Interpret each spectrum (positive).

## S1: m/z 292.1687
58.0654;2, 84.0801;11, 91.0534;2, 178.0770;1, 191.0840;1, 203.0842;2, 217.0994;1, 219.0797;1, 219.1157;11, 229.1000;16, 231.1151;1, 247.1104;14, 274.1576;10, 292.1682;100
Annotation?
C20H22NO+; most likely C20H21NO as [M+H]+. No structure assigned. Likely class: Dibenzocycloheptenes. Estimated probability 0.92. RT 316 s.
Ranked candidates for C20H21NO [M+H]+: CN(C)CCC=C1c2ccccc2C2OC2c2ccccc21: 24%; CN(C)CCC=C1c2ccccc2CC(=O)c2ccccc21 (in silico): 14%; other: 62%
Fragment ions: 292.1682 C20H22NO+ precursor; 274.1576 C20H20N+ (H2O lost); 247.1104 C18H15O+ (C2H7N lost); 231.1151 C18H15+ (C2H7NO lost); 229.1000 C18H13+ (C2H9NO lost); 219.1157 C17H15+ (C3H7NO lost); 219.0797 C16H11O+ (C4H11N lost); 217.0994 C17H13+ (C3H9NO lost); 203.0842 C16H11+ (C4H11NO lost); 191.0840 C15H11+; 91.0534 C7H7+; 84.0801 C5H10N+; 58.0654 C3H8N+

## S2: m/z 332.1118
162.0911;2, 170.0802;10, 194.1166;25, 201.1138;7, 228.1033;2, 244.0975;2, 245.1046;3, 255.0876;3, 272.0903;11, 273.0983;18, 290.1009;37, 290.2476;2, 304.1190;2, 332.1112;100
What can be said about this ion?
Ion formula probably C17H18NO6+. Estimated probability 0.88. RT 286 s.
Fragment ions: 332.1112 C17H18NO6+ precursor; 290.1009 C15H16NO5+ (C2H2O lost); 273.0983 C15H15NO4+•; 272.0903 C15H14NO4+ (C2H4O2 lost); 201.1138 C13H15NO+•; 170.0802 C8H12NO3+; 162.0911 C10H12NO+

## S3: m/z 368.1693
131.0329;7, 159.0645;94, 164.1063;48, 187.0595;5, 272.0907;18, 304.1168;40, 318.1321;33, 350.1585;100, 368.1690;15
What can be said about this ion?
C18H26NO7+; most likely C18H25NO7 as [M+H]+. No structure assigned. Estimated probability 0.86. RT 189 s.
Fragment ions: 368.1690 C18H26NO7+ precursor; 350.1585 C18H24NO6+ (H2O lost); 318.1321 C17H20NO5+ (CH6O2 lost); 304.1168 C16H18NO5+ (C2H8O2 lost); 272.0907 C15H14NO4+ (C3H12O3 lost); 187.0595 C8H11O5+; 164.1063 C10H14NO+; 159.0645 C7H11O4+; 131.0329 C5H7O4+

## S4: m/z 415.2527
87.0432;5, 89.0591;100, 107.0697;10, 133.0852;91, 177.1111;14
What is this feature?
Nonaethylene glycol, OCCOCCOCCOCCOCCOCCOCCOCCOCCO; C18H38O10, [M+H]+. No standard was run. Likely class: Organooxygen compounds. Estimated probability 0.92. RT 206 s.
Ranked candidates for C18H38O10 [M+H]+: Nonaethylene glycol, OCCOCCOCCOCCOCCOCCOCCOCCOCCO: 92%; other: 8%
Fragment ions: 177.1111 C8H17O4+; 133.0852 C6H13O3+; 107.0697 C4H11O3+; 89.0591 C4H9O2+; 87.0432 C4H7O2+

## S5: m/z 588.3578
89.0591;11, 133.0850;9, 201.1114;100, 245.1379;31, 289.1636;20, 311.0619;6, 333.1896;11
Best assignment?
C26H54NO13+; most likely C26H50O13 as [M+NH4]+. No structure assigned. Likely class: Fatty Acyls. Estimated probability 0.94. RT 332 s.
Ranked candidates for C26H50O13 [M+NH4]+: O=C(CCCCCCC(=O)OCCOCCOCCOCCOCCO)OCCOCCOCCOCCO (in silico): 19%; other: 81%
Fragment ions: 289.1636 C14H25O6+; 245.1379 C12H21O5+; 201.1114 C10H17O4+; 133.0850 C6H13O3+; 89.0591 C4H9O2+

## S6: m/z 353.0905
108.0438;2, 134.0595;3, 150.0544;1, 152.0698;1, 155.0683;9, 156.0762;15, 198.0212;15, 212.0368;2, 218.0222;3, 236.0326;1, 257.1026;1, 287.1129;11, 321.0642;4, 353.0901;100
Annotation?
N4-Acetylsulfadimethoxine, C14H16N4O5S, [M+H]+, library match (level 2). SMILES COc1cc(OC)nc(NS(=O)(=O)c2ccc(NC(C)=O)cc2)n1. Belongs to Benzenoids > Benzene and substituted derivatives. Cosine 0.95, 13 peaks. RT 334 s.
Fragment ions: 353.0901 C14H17N4O5S+ precursor; 321.0642 C13H13N4O4S+ (CH4O lost); 287.1129 C14H15N4O3+ (H2O2S lost); 257.1026 C13H13N4O2+ (CH4O3S lost); 218.0222 C6H8N3O4S+; 212.0368 C9H10NO3S+; 198.0212 C8H8NO3S+; 156.0762 C6H10N3O2+; 155.0683 C6H9N3O2+•; 150.0544 C8H8NO2+; 134.0595 C8H8NO+; 108.0438 C6H6NO+

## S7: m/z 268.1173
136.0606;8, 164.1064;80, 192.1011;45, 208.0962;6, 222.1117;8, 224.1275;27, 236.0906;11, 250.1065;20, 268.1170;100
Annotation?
C13H18NO5+; most likely C13H17NO5 as [M+H]+. No structure assigned. Estimated probability 0.94. RT 51 s.
Fragment ions: 268.1170 C13H18NO5+ precursor; 250.1065 C13H16NO4+ (H2O lost); 236.0906 C12H14NO4+ (CH4O lost); 224.1275 C12H18NO3+ (CO2 lost); 222.1117 C12H16NO3+ (CH2O2 lost); 208.0962 C11H14NO3+ (C2H4O2 lost); 192.1011 C11H14NO2+ (C2H4O3 lost); 164.1064 C10H14NO+; 136.0606 C4H10NO4+

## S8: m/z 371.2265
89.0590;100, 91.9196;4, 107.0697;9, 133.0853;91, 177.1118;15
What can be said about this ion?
Octaethylene glycol, OCCOCCOCCOCCOCCOCCOCCOCCO; C16H34O9, [M+H]+. No standard was run. Likely class: Organooxygen compounds. Estimated probability 0.92. RT 194 s.
Ranked candidates for C16H34O9 [M+H]+: Octaethylene glycol, OCCOCCOCCOCCOCCOCCOCCOCCO: 92%; other: 8%
Fragment ions: 177.1118 C8H17O4+; 133.0853 C6H13O3+; 107.0697 C4H11O3+; 89.0590 C4H9O2+

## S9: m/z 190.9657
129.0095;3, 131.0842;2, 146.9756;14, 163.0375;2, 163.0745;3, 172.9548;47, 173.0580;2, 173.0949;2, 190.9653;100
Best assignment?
C7H5Cl2O2+; most likely C7H4Cl2O2 as [M+H]+. No structure assigned. Likely class: Benzene and substituted derivatives. Estimated probability 0.98. RT 7 s.
Ranked candidates for C7H4Cl2O2 [M+H]+: 2,4-Dichlorobenzoic acid, O=C(O)c1ccc(Cl)cc1Cl: 22%; 2,6-dichlorobenzoic acid, O=C(O)c1c(Cl)cccc1Cl: 10%; 2,5-dichlorobenzoic acid, O=C(O)c1cc(Cl)ccc1Cl: 9%; 3,4-dichlorobenzoic acid, O=C(O)c1ccc(Cl)c(Cl)c1: 5%; 2,3-dichlorobenzoic acid, O=C(O)c1cccc(Cl)c1Cl: 5%; other: 49%
Fragment ions: 190.9653 C7H5Cl2O2+ precursor; 172.9548 C7H3Cl2O+ (H2O lost); 146.9756 C6H5Cl2+ (CO2 lost)

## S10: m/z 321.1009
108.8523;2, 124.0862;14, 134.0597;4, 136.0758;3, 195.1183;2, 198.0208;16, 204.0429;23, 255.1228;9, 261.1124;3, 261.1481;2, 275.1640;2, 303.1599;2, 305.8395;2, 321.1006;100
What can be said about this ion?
Level 3: C14H16N4O3S | [M+H]+ | N4-Acetylsulfamethazine or isomer | c1(S(=O)(=O)Nc2nc(C)cc(C)n2)ccc(N=C(C)O)cc1. Belongs to Benzenoids > Benzene and substituted derivatives. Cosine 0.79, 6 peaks. RT 230 s.
Fragment ions: 321.1006 C14H17N4O3S+ precursor; 255.1228 C14H15N4O+ (H2O2S lost); 204.0429 C6H10N3O3S+; 198.0208 C8H8NO3S+; 136.0758 C8H10NO+; 134.0597 C8H8NO+; 124.0862 C6H10N3+

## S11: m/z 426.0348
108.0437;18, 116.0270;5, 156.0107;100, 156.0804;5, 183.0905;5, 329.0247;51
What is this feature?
C15H16N5O4S3+; most likely C15H15N5O4S3 as [M+H]+. No structure assigned. Likely class: Benzene and substituted derivatives. Estimated probability 1.00. RT 336 s.
Ranked candidates for C15H15N5O4S3 [M+H]+: Cc1nnc(NS(=O)(=O)c2ccc(NS(=O)(=O)c3ccc(N)cc3)cc2)s1 (in silico): 22%; other: 78%
Fragment ions: 156.0804 C11H10N+; 156.0107 C6H6NO2S+; 116.0270 C3H6N3S+; 108.0437 C6H6NO+

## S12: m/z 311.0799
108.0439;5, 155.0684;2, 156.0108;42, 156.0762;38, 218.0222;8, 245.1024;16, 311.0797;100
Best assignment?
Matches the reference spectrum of Sulfadimethoxine. Formula C12H14N4O4S, ion [M+H]+, structure c1cc(N)ccc1S(=O)(=O)Nc1cc(OC)nc(OC)n1. Compound class: Benzene and substituted derivatives. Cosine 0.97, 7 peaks. RT 343 s.
Fragment ions: 311.0797 C12H15N4O4S+ precursor; 245.1024 C12H13N4O2+ (H2O2S lost); 218.0222 C6H8N3O4S+ (C6H7N lost); 156.0762 C6H10N3O2+; 156.0108 C6H6NO2S+; 108.0439 C6H6NO+

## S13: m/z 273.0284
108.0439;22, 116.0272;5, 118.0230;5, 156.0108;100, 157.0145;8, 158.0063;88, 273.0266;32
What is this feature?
Ion C8H9N4O5S+; neutral C8H8N4O5S, RDBE 7; structure open. RT 226 s.
Fragment ions: 273.0266 C8H9N4O5S+ precursor; 156.0108 C6H6NO2S+; 116.0272 C3H6N3S+; 108.0439 C6H6NO+

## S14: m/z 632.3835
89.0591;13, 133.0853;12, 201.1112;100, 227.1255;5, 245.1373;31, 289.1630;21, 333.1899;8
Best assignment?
C28H58NO14+; most likely C28H54O14 as [M+NH4]+. No structure assigned. Estimated probability 0.96. RT 336 s.
Ranked candidates for C28H54O14 [M+NH4]+: O=C(CCCCCCC(=O)OCCOCCOCCOCCOCCO)OCCOCCOCCOCCOCCO (in silico): 13%; O=C(O)CCCCCCC(=O)OCCOCCOCCOCCOCCOCCOCCOCCOCCOCCO (in silico): 6%; other: 81%
Fragment ions: 333.1899 C16H29O7+; 289.1630 C14H25O6+; 245.1373 C12H21O5+; 201.1112 C10H17O4+; 133.0853 C6H13O3+; 89.0591 C4H9O2+

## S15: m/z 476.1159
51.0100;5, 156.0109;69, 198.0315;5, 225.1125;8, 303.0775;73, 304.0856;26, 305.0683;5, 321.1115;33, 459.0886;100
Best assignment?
C19H22N7O4S2+; most likely C19H21N7O4S2 as [M+H]+. No structure assigned. Likely class: Benzene and substituted derivatives. Estimated probability 0.92. RT 245 s.
Ranked candidates for C19H21N7O4S2 [M+H]+: Cc1cc(C)nc(NS(=O)(=O)c2ccc(NC(N)=NS(=O)(=O)c3ccc(N)cc3)cc2)n1 (in silico): 20%; other: 80%
Fragment ions: 459.0886 C19H19N6O4S2+ (NH3 lost); 321.1115 C13H17N6O2S+; 305.0683 C13H13N4O3S+; 304.0856 C13H14N5O2S+; 303.0775 C15H15N2O3S+; 198.0315 C7H8N3O2S+; 156.0109 C6H6NO2S+

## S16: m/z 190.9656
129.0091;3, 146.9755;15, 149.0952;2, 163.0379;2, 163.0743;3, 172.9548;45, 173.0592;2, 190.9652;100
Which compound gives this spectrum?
C7H5Cl2O2+; most likely C7H4Cl2O2 as [M+H]+. No structure assigned. Likely class: Benzene and substituted derivatives. Estimated probability 0.98. RT 30 s.
Ranked candidates for C7H4Cl2O2 [M+H]+: 2,4-Dichlorobenzoic acid, O=C(O)c1ccc(Cl)cc1Cl: 22%; 2,6-dichlorobenzoic acid, O=C(O)c1c(Cl)cccc1Cl: 10%; 2,5-dichlorobenzoic acid, O=C(O)c1cc(Cl)ccc1Cl: 9%; 3,4-dichlorobenzoic acid, O=C(O)c1ccc(Cl)c(Cl)c1: 5%; 2,3-dichlorobenzoic acid, O=C(O)c1cccc(Cl)c1Cl: 5%; other: 49%
Fragment ions: 190.9652 C7H5Cl2O2+ precursor; 172.9548 C7H3Cl2O+ (H2O lost); 146.9755 C6H5Cl2+ (CO2 lost)

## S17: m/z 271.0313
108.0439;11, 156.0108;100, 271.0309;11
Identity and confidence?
sulfamethizole, Cc1nnc(NS(=O)(=O)c2ccc(N)cc2)s1; C9H10N4O2S2, [M+H]+. No standard was run. Likely class: Benzene and substituted derivatives. Estimated probability 0.93. RT 238 s.
Ranked candidates for C9H10N4O2S2 [M+H]+: sulfamethizole, Cc1nnc(NS(=O)(=O)c2ccc(N)cc2)s1: 93%; other: 7%
Fragment ions: 271.0309 C9H11N4O2S2+ precursor; 156.0108 C6H6NO2S+; 108.0439 C6H6NO+

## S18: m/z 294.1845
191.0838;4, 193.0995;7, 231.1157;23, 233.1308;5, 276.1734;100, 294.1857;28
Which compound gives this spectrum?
C20H24NO+; most likely C20H23NO as [M+H]+. No structure assigned. Likely class: Dibenzocycloheptenes. Estimated probability 0.99. RT 309 s.
Ranked candidates for C20H23NO [M+H]+: E-10-Hydroxyamitriptyline, CN(C)CCC=C1c2ccccc2CC(O)c2ccccc21: 31%; CN(C)CCCC1(O)c2ccccc2C=Cc2ccccc21: 15%; CN(C)CCCC1(O)C=c2ccccc2=Cc2ccccc21: 10%; other: 44%
Fragment ions: 294.1857 C20H24NO+ precursor; 276.1734 C20H22N+ (H2O lost); 233.1308 C18H17+ (C2H7NO lost); 231.1157 C18H15+ (C2H9NO lost); 193.0995 C15H13+; 191.0838 C15H11+

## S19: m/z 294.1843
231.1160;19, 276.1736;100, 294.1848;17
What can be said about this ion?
C20H24NO+; most likely C20H23NO as [M+H]+. No structure assigned. Likely class: Dibenzocycloheptenes. Estimated probability 1.00. RT 277 s.
Ranked candidates for C20H23NO [M+H]+: E-10-Hydroxyamitriptyline, CN(C)CCC=C1c2ccccc2CC(O)c2ccccc21: 41%; CN(C)CCCC1(O)c2ccccc2C=Cc2ccccc21: 15%; CN(C)CCCC1(O)C=c2ccccc2=Cc2ccccc21: 10%; other: 34%
Fragment ions: 294.1848 C20H24NO+ precursor; 276.1736 C20H22N+ (H2O lost); 231.1160 C18H15+ (C2H9NO lost)

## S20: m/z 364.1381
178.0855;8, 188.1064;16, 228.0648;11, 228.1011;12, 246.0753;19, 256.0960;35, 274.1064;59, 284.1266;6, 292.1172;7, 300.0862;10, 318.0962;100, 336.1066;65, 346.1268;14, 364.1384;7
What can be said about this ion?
C18H22NO7+; most likely C18H21NO7 as [M+H]+. No structure assigned. Estimated probability 0.93. RT 210 s.
Fragment ions: 364.1384 C18H22NO7+ precursor; 346.1268 C18H20NO6+ (H2O lost); 336.1066 C16H18NO7+ (C2H4 lost); 318.0962 C16H16NO6+ (C2H6O lost); 300.0862 C16H14NO5+ (C2H8O2 lost); 292.1172 C15H18NO5+ (C3H4O2 lost); 284.1266 C17H18NO3+ (CH4O4 lost); 274.1064 C15H16NO4+ (C3H6O3 lost); 256.0960 C15H14NO3+; 246.0753 C13H12NO4+; 228.1011 C14H14NO2+; 228.0648 C13H10NO3+; 188.1064 C12H14NO+; 178.0855 C10H12NO2+

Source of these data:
Mass spectrometer: Q Exactive
Run type: standard
Study: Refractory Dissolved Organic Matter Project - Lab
